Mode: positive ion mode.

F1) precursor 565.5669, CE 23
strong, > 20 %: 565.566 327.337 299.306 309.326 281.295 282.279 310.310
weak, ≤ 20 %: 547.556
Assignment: Composition C36H73N2O2+; not identified further. Estimated probability 1.00. Observed at 493 s.
Fragment ions: 281.295 = C18H37N2+ | 282.279 = C18H36NO+ | 299.306 = C18H39N2O+ | 309.326 = C20H41N2+ | 310.310 = C20H40NO+ | 327.337 = C20H43N2O+ | 547.556 = C36H71N2O+ loss of H2O | 565.566 = C36H73N2O2+ precursor

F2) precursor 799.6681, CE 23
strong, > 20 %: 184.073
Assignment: Lipid SM 41:2;O2 (C46H91N2O6P, [M+H]+); chains and positions are not fixed. Estimated probability 0.99. Observed at 483 s.
Fragment ions: 184.073 = C5H15NO4P+

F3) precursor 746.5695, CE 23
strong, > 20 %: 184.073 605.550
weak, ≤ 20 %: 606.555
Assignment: Composition C41H81NO8P+; not identified further. Estimated probability 1.00. Observed at 478 s.
Fragment ions: 184.073 = C5H15NO4P+ | 605.550 = C39H73O4+

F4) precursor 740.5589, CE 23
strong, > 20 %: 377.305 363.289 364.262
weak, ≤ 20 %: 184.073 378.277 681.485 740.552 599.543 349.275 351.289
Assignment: Composition C42H79NO7P+; not identified further. Estimated probability 0.99. Observed at 474 s.
Fragment ions: 184.073 = C5H15NO4P+ | 363.289 = C23H39O3+ | 364.262 = C18H39NO4P+ | 377.305 = C24H41O3+ | 378.277 = C19H41NO4P+ | 681.485 = C39H70O7P+ loss of C3H9N | 740.552 = C42H79NO7P+ precursor

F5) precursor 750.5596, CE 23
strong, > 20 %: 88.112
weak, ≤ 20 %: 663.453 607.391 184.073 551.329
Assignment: Unknown. Observed at 491 s.

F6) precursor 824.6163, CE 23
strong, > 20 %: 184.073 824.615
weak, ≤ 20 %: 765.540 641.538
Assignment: Likely formula C47H86NO8P ([M+H]+, ion C47H87NO8P+). Estimated probability 0.94. Observed at 472 s.
Fragment ions: 184.073 = C5H15NO4P+ | 824.615 = C47H87NO8P+ precursor

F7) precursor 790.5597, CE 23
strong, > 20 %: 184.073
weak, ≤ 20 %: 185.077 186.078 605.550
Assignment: Likely formula C42H80NO10P ([M+H]+, ion C42H81NO10P+). Estimated probability 0.93. Observed at 484 s.
Fragment ions: 184.073 = C5H15NO4P+ | 605.550 = C39H73O4+

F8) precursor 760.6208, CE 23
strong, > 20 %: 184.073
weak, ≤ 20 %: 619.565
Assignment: Lipid PC O-35:1 (C43H86NO7P, [M+H]+); chains and positions are not fixed. Estimated probability 0.90. Observed at 488 s.
Fragment ions: 184.073 = C5H15NO4P+ | 619.565 = C40H75O4+

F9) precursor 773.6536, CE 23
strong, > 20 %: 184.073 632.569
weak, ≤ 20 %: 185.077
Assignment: Lipid SM 39:1;O2 (C44H89N2O6P, [M+H]+); chains and positions are not fixed. Estimated probability 0.95. Observed at 483 s.
Fragment ions: 184.073 = C5H15NO4P+

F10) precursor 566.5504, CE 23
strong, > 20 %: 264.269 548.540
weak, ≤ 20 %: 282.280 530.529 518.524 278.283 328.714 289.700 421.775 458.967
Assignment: ceramide; Cer 18:1;O2/18:0; C36H71NO3; [M+H]+. Double-bond positions are not determined. Observed at 476 s.
Fragment ions: 264.269 = C18H34N+ | 282.280 = C18H36NO+ | 530.529 = C36H68NO+ loss of 2 H2O | 548.540 = C36H70NO2+ loss of H2O

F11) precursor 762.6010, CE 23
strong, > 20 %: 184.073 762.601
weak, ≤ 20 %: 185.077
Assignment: Level 3: PC 34:0 | C42H84NO8P | [M+H]+. Observed at 487 s.
Fragment ions: 184.073 = C5H15NO4P+ | 762.601 = C42H85NO8P+ precursor

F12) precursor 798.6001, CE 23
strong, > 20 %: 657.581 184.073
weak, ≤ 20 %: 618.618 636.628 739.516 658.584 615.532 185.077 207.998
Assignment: Composition C45H85NO8P+; not identified further. Class: Glycerophospholipids. Estimated probability 0.99. Observed at 495 s.
Fragment ions: 184.073 = C5H15NO4P+ | 618.618 = C41H80NO2+ | 636.628 = C41H82NO3+ | 657.581 = C43H77O4+

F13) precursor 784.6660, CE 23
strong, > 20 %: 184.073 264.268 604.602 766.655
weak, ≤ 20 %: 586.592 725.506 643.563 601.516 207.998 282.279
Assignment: Head-group and chain ions give hexosylceramide: HexCer 18:1;O2/22:0, C46H89NO8, [M+H]+. Observed at 494 s.
Fragment ions: 264.268 = C18H34N+ | 586.592 = C40H76NO+ | 604.602 = C40H78NO2+ | 766.655 = C46H88NO7+ loss of H2O

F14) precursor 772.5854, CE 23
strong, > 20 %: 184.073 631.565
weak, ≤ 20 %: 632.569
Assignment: Composition C43H83NO8P+; not identified further. Class: Glycerophospholipids. Estimated probability 0.97. Observed at 487 s.
Fragment ions: 184.073 = C5H15NO4P+ | 631.565 = C41H75O4+

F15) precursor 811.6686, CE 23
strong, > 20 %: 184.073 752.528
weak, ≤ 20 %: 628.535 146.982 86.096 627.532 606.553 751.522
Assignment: Lipid SM 42:3;O2 (C47H91N2O6P, [M+H]+); chains and positions are not fixed. Estimated probability 0.98. Observed at 487 s.
Fragment ions: 184.073 = C5H15NO4P+

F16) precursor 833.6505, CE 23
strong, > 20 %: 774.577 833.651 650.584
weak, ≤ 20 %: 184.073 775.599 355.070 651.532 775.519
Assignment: Likely formula C47H91N2O6P ([M+Na]+, ion C47H91N2NaO6P+). Class: Sphingolipids. Estimated probability 0.95. Observed at 480 s.
Fragment ions: 774.577 = C44H82NNaO6P+ loss of C3H9N | 833.651 = C47H91N2NaO6P+ precursor

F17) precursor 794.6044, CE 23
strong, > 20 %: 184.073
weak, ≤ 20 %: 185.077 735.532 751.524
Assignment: Composition C44H86NNaO7P+; not identified further. Class: Glycerophospholipids. Another ion of the same compound would help confirm this. Estimated probability 0.96. Observed at 481 s.

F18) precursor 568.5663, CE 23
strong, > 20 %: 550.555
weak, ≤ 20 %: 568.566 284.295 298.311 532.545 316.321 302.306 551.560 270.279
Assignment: C36H73NO3, seen as [M+H]+: Cer 36:0;O2. Only the total of carbons and double bonds is known. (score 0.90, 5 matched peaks). Observed at 486 s.
Fragment ions: 284.295 = C18H38NO+ | 302.306 = C18H40NO2+ | 532.545 = C36H70NO+ loss of 2 H2O | 550.555 = C36H72NO2+ loss of H2O | 568.566 = C36H74NO3+ precursor

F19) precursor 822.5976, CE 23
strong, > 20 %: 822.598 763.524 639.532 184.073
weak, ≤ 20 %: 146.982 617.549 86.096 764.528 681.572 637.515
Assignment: Ion formula probably C45H86NNaO8P+. Observed at 475 s.
Fragment ions: 86.096 = C5H12N+ | 146.982 = C2H5NaO4P+ | 763.524 = C42H77NaO8P+ loss of C3H9N | 822.598 = C45H86NNaO8P+ precursor

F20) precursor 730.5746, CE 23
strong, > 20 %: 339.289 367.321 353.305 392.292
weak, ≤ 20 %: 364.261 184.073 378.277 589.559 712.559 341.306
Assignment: Composition C41H81NO7P+; not identified further. Estimated probability 0.99. Observed at 492 s.
Fragment ions: 184.073 = C5H15NO4P+ | 339.289 = C21H39O3+ | 353.305 = C22H41O3+ | 364.261 = C18H39NO4P+ | 367.321 = C23H43O3+ | 378.277 = C19H41NO4P+ | 392.292 = C20H43NO4P+

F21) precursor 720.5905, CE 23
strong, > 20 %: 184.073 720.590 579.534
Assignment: Lipid PC O-32:0 (C40H82NO7P, [M+H]+); chains and positions are not fixed. Estimated probability 0.91. Observed at 473 s.
Fragment ions: 184.073 = C5H15NO4P+ | 579.534 = C37H71O4+ | 720.590 = C40H83NO7P+ precursor

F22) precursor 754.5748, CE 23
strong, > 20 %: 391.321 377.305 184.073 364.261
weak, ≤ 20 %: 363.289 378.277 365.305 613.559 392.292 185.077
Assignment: Composition C43H81NO7P+; not identified further. Estimated probability 0.99. Observed at 485 s.
Fragment ions: 184.073 = C5H15NO4P+ | 363.289 = C23H39O3+ | 364.261 = C18H39NO4P+ | 365.305 = C23H41O3+ | 377.305 = C24H41O3+ | 378.277 = C19H41NO4P+ | 391.321 = C25H43O3+ | 392.292 = C20H43NO4P+

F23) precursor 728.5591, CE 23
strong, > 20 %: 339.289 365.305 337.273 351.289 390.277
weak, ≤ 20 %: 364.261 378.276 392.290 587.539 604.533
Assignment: Likely formula C41H78NO7P ([M+H]+, ion C41H79NO7P+). Estimated probability 0.98. Observed at 479 s.
Fragment ions: 337.273 = C21H37O3+ | 339.289 = C21H39O3+ | 351.289 = C22H39O3+ | 364.261 = C18H39NO4P+ | 365.305 = C23H41O3+ | 378.276 = C19H41NO4P+ | 390.277 = C20H41NO4P+ | 587.539 = C39H71O3+

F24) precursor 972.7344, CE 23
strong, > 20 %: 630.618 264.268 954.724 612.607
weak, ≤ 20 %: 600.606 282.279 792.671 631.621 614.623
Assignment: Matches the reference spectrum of Hex2Cer 18:1;O2/24:1: C54H101NO13, ion [M+H]+. Observed at 479 s.
Fragment ions: 264.268 = C18H34N+ | 282.279 = C18H36NO+ | 600.606 = C41H78NO+ | 612.607 = C42H78NO+ | 630.618 = C42H80NO2+ | 954.724 = C54H100NO12+ loss of H2O

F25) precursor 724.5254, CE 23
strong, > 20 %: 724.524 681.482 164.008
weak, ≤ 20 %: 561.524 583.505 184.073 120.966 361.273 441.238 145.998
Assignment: Likely formula C39H76NO7P ([M+Na]+, ion C39H76NNaO7P+). Class: Glycerophospholipids. Estimated probability 0.97. Observed at 467 s.
Fragment ions: 164.008 = C2H8NNaO4P+ | 561.524 = C37H69O3+ | 583.505 = C37H68NaO3+ | 681.482 = C37H71NaO7P+ loss of C2H5N | 724.524 = C39H76NNaO7P+ precursor

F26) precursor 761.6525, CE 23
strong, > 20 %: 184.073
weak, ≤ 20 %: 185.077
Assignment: Lipid SM 38:0;O2 (C43H89N2O6P, [M+H]+); chains and positions are not fixed. Estimated probability 0.98. Observed at 478 s.
Fragment ions: 184.073 = C5H15NO4P+

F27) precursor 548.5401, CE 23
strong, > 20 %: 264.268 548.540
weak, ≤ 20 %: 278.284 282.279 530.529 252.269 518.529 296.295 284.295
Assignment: Composition C36H70NO2+; not identified further. Estimated probability 1.00. Observed at 475 s.
Fragment ions: 252.269 = C17H34N+ | 264.268 = C18H34N+ | 278.284 = C19H36N+ | 282.279 = C18H36NO+ | 518.529 = C35H68NO+ loss of CH2O | 530.529 = C36H68NO+ loss of H2O | 548.540 = C36H70NO2+ precursor

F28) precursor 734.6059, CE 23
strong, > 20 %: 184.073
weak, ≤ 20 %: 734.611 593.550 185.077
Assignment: Likely formula C41H84NO7P ([M+H]+, ion C41H85NO7P+). Class: Glycerophospholipids. Estimated probability 0.97. Observed at 480 s.
Fragment ions: 184.073 = C5H15NO4P+ | 734.611 = C41H85NO7P+ precursor

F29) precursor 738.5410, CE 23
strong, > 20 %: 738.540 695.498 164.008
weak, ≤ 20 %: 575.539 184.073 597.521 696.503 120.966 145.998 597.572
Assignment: Composition C40H78NNaO7P+; not identified further. Class: Glycerophospholipids. Estimated probability 0.90. Observed at 482 s.
Fragment ions: 145.998 = C2H6NNaO3P+ | 164.008 = C2H8NNaO4P+ | 575.539 = C38H71O3+ | 597.521 = C38H70NaO3+ | 695.498 = C38H73NaO7P+ loss of C2H5N | 738.540 = C40H78NNaO7P+ precursor

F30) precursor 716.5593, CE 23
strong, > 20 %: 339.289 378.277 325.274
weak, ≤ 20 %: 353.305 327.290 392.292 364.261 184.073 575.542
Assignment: Likely formula C40H78NO7P ([M+H]+, ion C40H79NO7P+). Estimated probability 0.95. Observed at 479 s.
Fragment ions: 184.073 = C5H15NO4P+ | 325.274 = C20H37O3+ | 327.290 = C20H39O3+ | 339.289 = C21H39O3+ | 353.305 = C22H41O3+ | 364.261 = C18H39NO4P+ | 378.277 = C19H41NO4P+ | 392.292 = C20H43NO4P+

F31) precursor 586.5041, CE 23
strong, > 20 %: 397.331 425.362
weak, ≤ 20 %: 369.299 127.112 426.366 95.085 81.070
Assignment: Likely formula C34H64O6 ([M+NH4]+, ion C34H68NO6+). Class: Glycerolipids. Estimated probability 1.00. Observed at 473 s.
Fragment ions: 369.299 = C22H41O4+ | 397.331 = C24H45O4+ | 425.362 = C26H49O4+

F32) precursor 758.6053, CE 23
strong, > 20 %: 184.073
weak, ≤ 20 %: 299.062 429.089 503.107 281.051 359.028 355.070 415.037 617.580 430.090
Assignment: Ion formula probably C43H85NO7P+. Observed at 489 s.
Fragment ions: 184.073 = C5H15NO4P+

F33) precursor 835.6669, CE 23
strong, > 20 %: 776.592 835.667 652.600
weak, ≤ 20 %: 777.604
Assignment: Lipid SM 42:2;O2 (C47H93N2O6P, [M+Na]+); chains and positions are not fixed. Estimated probability 0.97. Observed at 497 s.
Fragment ions: 652.600 = C42H79NNaO2+ | 776.592 = C44H84NNaO6P+ loss of C3H9N | 835.667 = C47H93N2NaO6P+ precursor

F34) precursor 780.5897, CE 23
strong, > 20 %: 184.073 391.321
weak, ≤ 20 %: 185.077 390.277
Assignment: Composition C45H83NO7P+; not identified further. Estimated probability 0.99. Observed at 491 s.
Fragment ions: 184.073 = C5H15NO4P+ | 390.277 = C20H41NO4P+ | 391.321 = C25H43O3+

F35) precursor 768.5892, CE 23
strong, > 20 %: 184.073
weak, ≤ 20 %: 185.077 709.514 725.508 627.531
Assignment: Lipid PC O-36:4 (C44H82NO7P, [M+H]+); chains and positions are not fixed. Estimated probability 0.92. Observed at 473 s.
Fragment ions: 184.073 = C5H15NO4P+

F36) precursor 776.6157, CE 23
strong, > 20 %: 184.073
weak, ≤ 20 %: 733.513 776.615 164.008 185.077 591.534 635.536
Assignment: phosphatidylcholine; PC 35:0; C43H86NO8P; [M+H]+. Sum composition; the individual chains are not resolved. Observed at 488 s.
Fragment ions: 184.073 = C5H15NO4P+ | 776.615 = C43H87NO8P+ precursor

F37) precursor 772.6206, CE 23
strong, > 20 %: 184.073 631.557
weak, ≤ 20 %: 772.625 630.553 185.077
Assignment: Level 3: PC O-36:2 | C44H86NO7P | [M+H]+. Only the total of carbons and double bonds is known. Observed at 476 s.
Fragment ions: 184.073 = C5H15NO4P+ | 772.625 = C44H87NO7P+ precursor

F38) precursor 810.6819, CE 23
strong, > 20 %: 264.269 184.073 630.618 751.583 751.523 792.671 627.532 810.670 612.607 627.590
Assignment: hexosylceramide; HexCer 18:1;O2/24:1; C48H91NO8; [M+H]+. Observed at 496 s.
Fragment ions: 264.269 = C18H34N+ | 612.607 = C42H78NO+ | 630.618 = C42H80NO2+ | 792.671 = C48H90NO7+ loss of H2O

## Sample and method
Organism: Homo sapiens
Mass spectrometer: Thermo Orbitrap Exploris 240
Preparation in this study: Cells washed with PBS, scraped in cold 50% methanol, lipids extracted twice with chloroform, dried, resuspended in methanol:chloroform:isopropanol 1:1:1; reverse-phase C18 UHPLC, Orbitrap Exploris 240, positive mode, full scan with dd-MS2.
Treatment: mock infection
Time: 24 hours post infection
Strain: HFF-hTERT fibroblasts
Material: cultured fibroblast cells
Title: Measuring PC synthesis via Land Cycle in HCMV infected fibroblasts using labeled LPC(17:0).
